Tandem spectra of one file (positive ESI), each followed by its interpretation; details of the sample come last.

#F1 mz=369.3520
81.071,4 C6H9+
93.071,3 C7H9+
95.087,4 C7H11+
105.071,2 C8H9+
109.102,4 C8H13+
119.086,3 C9H11+
121.102,3 C9H13+
123.117,2 C9H15+
133.102,4 C10H13+
135.117,7 C10H15+
147.117,11 C11H15+
149.133,4 C11H17+
161.133,12 C12H17+
175.148,5 C13H19+
189.164,3 C14H21+
215.180,4 C16H23+
243.212,4 C18H27+
257.226,3 C19H29+
259.241,3 C19H31+
273.256,2 C20H33+
287.273,3 C21H35+
369.351,100 precursor
-> The ion is C27H45+. Class: Steroids and steroid derivatives. Confidence 1.00. Eluted at 8.8 min.

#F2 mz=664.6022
147.116,2
161.132,2
367.335,9 C27H43+
369.351,100 C27H45+
383.331,11 C27H43O+
384.333,15
647.573,17 C45H75O2+
664.600,29 precursor
-> [M+NH4]+ of CE 18:3, C45H74O2 (rule-based lipid annotation). The chain is known only by its carbons and double bonds. Eluted at 9.2 min.

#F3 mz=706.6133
135.118,3
147.117,4 C11H15+
149.133,2
161.133,5 C12H17+
175.148,3
189.164,2
203.179,2
215.180,2
233.227,3
243.211,4 C18H27+
257.227,3
259.242,3
287.274,3
303.232,11 C20H31O2+
367.336,9 C27H43+
369.351,100 C27H45+
671.573,19 C47H75O2+
688.599,3
706.609,10 precursor
-> Lipid CE 20:4;O (C47H76O3, [M+NH4]+); chains and positions are not fixed. Confidence 0.98. Eluted at 9.2 min.

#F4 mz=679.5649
147.117,2
161.132,2
243.210,3
293.210,21 C18H29O3+
311.222,9 C18H31O4+
369.351,100 C27H45+
679.564,20 precursor
-> The ion is C45H75O4+. Confidence 0.98. Eluted at 8.8 min.

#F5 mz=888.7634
179.143,3
277.216,20 C18H29O2+
575.499,6 C37H67O4+
577.516,53 C37H69O4+
589.480,55 C37H65O5+
591.495,4 C37H67O5+
615.495,68 C39H67O5+
853.721,2
871.733,100 C55H99O7+
888.760,43 precursor
-> Ion C55H102NO7+, likely [M+NH4]+ of C55H98O7; structure open. Class: Glycerolipids. Confidence 1.00. Eluted at 9.5 min.

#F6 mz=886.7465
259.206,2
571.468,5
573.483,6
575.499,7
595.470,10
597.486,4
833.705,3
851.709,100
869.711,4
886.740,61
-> Not annotated. Eluted at 8.9 min.

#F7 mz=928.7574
293.210,5
551.501,1
575.500,6
577.515,5
600.507,1
601.515,20
603.533,5
605.476,2
611.464,1 C37H64NaO5+
613.476,1
627.459,3 C37H64NaO6+
629.475,33 C37H66NaO6+
630.476,1
631.490,25
633.505,1
637.481,2
655.489,3 C39H68NaO6+
743.581,1
875.704,2
893.714,13
911.729,12 C55H100NaO8+
928.755,100 precursor
-> The ion is C55H103NNaO8+. This ion alone may not settle the call. Confidence 0.97. Eluted at 8.9 min.

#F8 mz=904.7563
293.211,13 C18H29O3+
576.505,2
577.517,49 C37H69O4+
603.463,3 C37H63O6+
605.476,61 C37H65O6+
631.490,74 C39H67O6+
633.504,2
869.716,11
887.727,19 C55H99O8+
904.753,100 precursor
-> C55H98O8, [M+NH4]+: TG 52:4;O2 or an isomer (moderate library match). Only the total of carbons and double bonds is known. (triacylglycerol). Eluted at 9.1 min.

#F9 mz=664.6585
252.268,3
264.269,39 C18H34N+
279.196,4
282.279,6 C18H36NO+
369.350,11
616.637,2
628.638,11 C43H82NO+
646.648,100 C43H84NO2+
647.538,5
664.658,22 precursor
-> [M+H]+ of Cer 18:1;O2/25:0, C43H85NO3 (rule-based lipid annotation). Eluted at 9.0 min.

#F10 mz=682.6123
147.118,3
161.133,3
243.211,3
279.232,5 C18H31O2+
367.336,29 C27H43+
369.351,100 C27H45+
647.573,24 C45H75O2+
682.613,7 precursor
-> Lipid CE 18:2;O (C45H76O3, [M+NH4]+); chains and positions are not fixed. Confidence 0.96. Eluted at 9.3 min.

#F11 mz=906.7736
259.205,1
277.215,4 C18H29O2+
467.372,3 C28H51O5+
491.370,6
493.388,3 C30H53O5+
507.403,5 C31H55O5+
533.416,4 C33H57O5+
575.501,1
577.517,34 C37H69O4+
587.482,2
589.480,26 C37H65O5+
597.488,1
607.486,1
615.496,33
633.504,1
747.609,19 C46H83O7+
771.647,2
853.727,8 C55H97O6+
871.735,38 C55H99O7+
888.761,1
889.730,1
906.771,100 precursor
-> Best ion formula, uncertain: C55H104NO8+. Eluted at 8.9 min.

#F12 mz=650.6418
252.268,4 C17H34N+
264.269,45 C18H34N+
282.279,7 C18H36NO+
602.622,3
614.622,12 C42H80NO+
632.632,100 C42H82NO2+
650.643,23 precursor
-> Head-group and chain ions give ceramide: Cer 18:1;O2/24:0, C42H83NO3, [M+H]+. Double-bond positions are not determined. Eluted at 8.9 min.

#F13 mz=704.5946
147.118,3
161.133,3
243.209,2
259.242,2
301.216,5 C20H29O2+
367.337,5 C27H43+
369.351,100 C27H45+
669.555,20
-> Lipid CE 20:5;O (C47H74O3, [M+NH4]+); chains and positions are not fixed. Confidence 0.94. Eluted at 9.1 min.

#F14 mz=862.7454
243.211,2
261.220,7 C18H29O+
545.454,6 C35H61O4+
549.481,26
565.476,2
571.467,16
573.485,14 C37H65O4+
575.495,4
589.475,2
599.503,9
809.695,8
827.708,100 C53H95O6+
845.709,4
862.743,57 precursor
-> Ion C53H100NO7+, likely [M+NH4]+ of C53H96O7; structure open. Confidence 0.94. Eluted at 9.0 min.

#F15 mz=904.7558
277.217,3 C18H29O2+
467.373,2 C28H51O5+
489.357,4 C30H49O5+
491.371,2
505.389,2 C31H53O5+
507.404,2 C31H55O5+
531.402,2 C33H55O5+
575.501,24 C37H67O4+
577.511,2
587.461,4
589.478,17 C37H65O5+
613.479,23
615.496,4 C39H67O5+
631.487,2
745.593,20 C46H81O7+
755.613,2
769.634,3
851.705,9
869.719,37 C55H97O7+
886.750,2 C55H100NO7+
887.727,3
904.756,100 precursor
-> Ion C55H102NO8+, likely [M+NH4]+ of C55H98O8; structure open. Class: Glycerolipids. Confidence 0.98. Eluted at 8.6 min.

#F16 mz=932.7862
277.217,3 C18H29O2+
339.290,1
489.356,2
491.374,4 C30H51O5+
493.388,4 C30H53O5+
533.420,5
577.518,1
597.485,1
603.533,24
613.479,10
615.496,32
617.510,6
633.506,1
641.508,2
773.627,20
783.648,2
797.663,3
879.738,9
897.751,38 C57H101O7+
914.777,1
915.726,2
932.786,100 precursor
-> C57H102O8, [M+NH4]+: TG 54:4;O2 or an isomer (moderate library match). Eluted at 8.9 min.

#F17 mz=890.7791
243.210,3
261.221,11 C18H29O+
317.247,3
573.486,26 C37H65O4+
575.500,4
577.518,34 C37H69O4+
591.493,2
599.501,34
837.730,12 C55H97O5+
855.739,100 C55H99O6+
872.764,2
873.742,3
890.776,31 precursor
-> Ion C55H104NO7+, likely [M+NH4]+ of C55H100O7; structure open. Class: Glycerolipids. Confidence 0.99. Eluted at 9.3 min.

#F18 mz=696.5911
135.117,2
147.117,3
161.133,3
175.148,2
243.211,3
287.274,2
293.212,19 C18H29O3+
311.223,10 C18H31O4+
369.351,100 C27H45+
679.564,10 C45H75O4+
696.590,9 precursor
-> Ion C45H78NO4+, likely [M+NH4]+ of C45H74O4; structure open. Class: Steroids and steroid derivatives. Confidence 0.99. Eluted at 8.8 min.

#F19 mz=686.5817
147.119,4
149.133,3
161.132,5 C12H17+
175.154,4
189.165,4 C14H21+
219.215,4
243.213,5 C18H27+
273.260,3
279.157,4
285.251,3
287.272,3
301.220,7
317.214,10
318.210,6
355.078,3
367.331,6
369.351,100 C27H45+
370.355,17
429.091,2
431.082,3
645.533,6
669.554,24
-> CE 20:6, C47H72O2, [M+NH4]+; cholesteryl ester by its class-specific fragments. Eluted at 9.0 min.

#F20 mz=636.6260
252.268,4 C17H34N+
264.268,42 C18H34N+
282.279,6 C18H36NO+
588.605,2
600.607,11 C41H78NO+
618.616,100 C41H80NO2+
636.626,25 precursor
-> ceramide; Cer 18:1;O2/23:0; C41H81NO3; [M+H]+. Double-bond positions are not determined. Eluted at 8.7 min.

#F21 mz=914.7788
597.485,14 C39H65O4+
599.501,7 C39H67O4+
601.517,9 C39H69O4+
603.528,2
615.491,2
861.728,4
879.739,100 C57H99O6+
897.740,4
914.775,36 precursor
-> Ion C57H104NO7+, likely [M+NH4]+ of C57H100O7; structure open. Class: Glycerolipids. Confidence 0.98. Eluted at 9.2 min.

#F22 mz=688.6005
147.117,3
161.132,3
243.210,3
303.230,4 C20H31O2+
319.224,3
367.336,3
369.351,100 C27H45+
383.331,3
384.334,4
671.573,24 C47H75O2+
-> Fragments are those of a cholesteryl ester. Mass fits CE 20:5, C47H74O2, as [M+NH4]+. The chain is known only by its carbons and double bonds. Eluted at 9.2 min.

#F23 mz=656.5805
95.083,2
183.173,3 C12H23O+
264.268,6 C18H34N+
309.043,3
325.042,2
383.312,14
411.346,20 C25H47O4+
439.376,84 C27H51O4+
467.412,14 C29H55O4+
495.440,20 C31H59O4+
591.347,3
591.361,3
621.551,4 C39H73O5+
621.581,4
656.580,100 precursor
-> [M+NH4]+ of TG 36:0, C39H74O6 (rule-based lipid annotation). Only the total of carbons and double bonds is known. Eluted at 8.7 min.

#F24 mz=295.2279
67.056,5
79.056,5 C6H7+
81.035,3
81.073,5
91.054,4
93.071,4 C7H9+
105.070,3
107.087,3
121.101,5 C9H13+
133.101,6 C10H13+
135.117,8 C10H15+
147.117,3
149.132,3
151.111,14 C10H15O+
161.133,7 C12H17+
179.144,33 C12H19O+
189.127,3
231.211,4
241.194,5 C18H25+
259.206,6 C18H27O+
277.216,100 C18H29O2+
295.228,35 precursor
-> The ion is C18H31O3+. Confidence 1.00. Eluted at 9.5 min.

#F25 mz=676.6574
252.271,3
264.267,31 C18H34N+
282.277,6 C18H36NO+
367.336,2
369.351,3
381.355,2
385.346,3
628.633,2
640.636,8 C44H82NO+
658.567,3
658.647,100 C44H84NO2+
676.654,28 precursor
-> Head-group and chain ions give ceramide: Cer 18:1;O2/26:1, C44H85NO3, [M+H]+. Double-bond positions are not determined. Eluted at 9.0 min.

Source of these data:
Organism or sample type: Rattus norvegicus
Genotype: high capacity runner
Feeding state: Fed
Time: 52 weeks of diet
Method: reversed phase LC-QTOF
Material: plasma
Treatment: caloric restriction 40%
Project: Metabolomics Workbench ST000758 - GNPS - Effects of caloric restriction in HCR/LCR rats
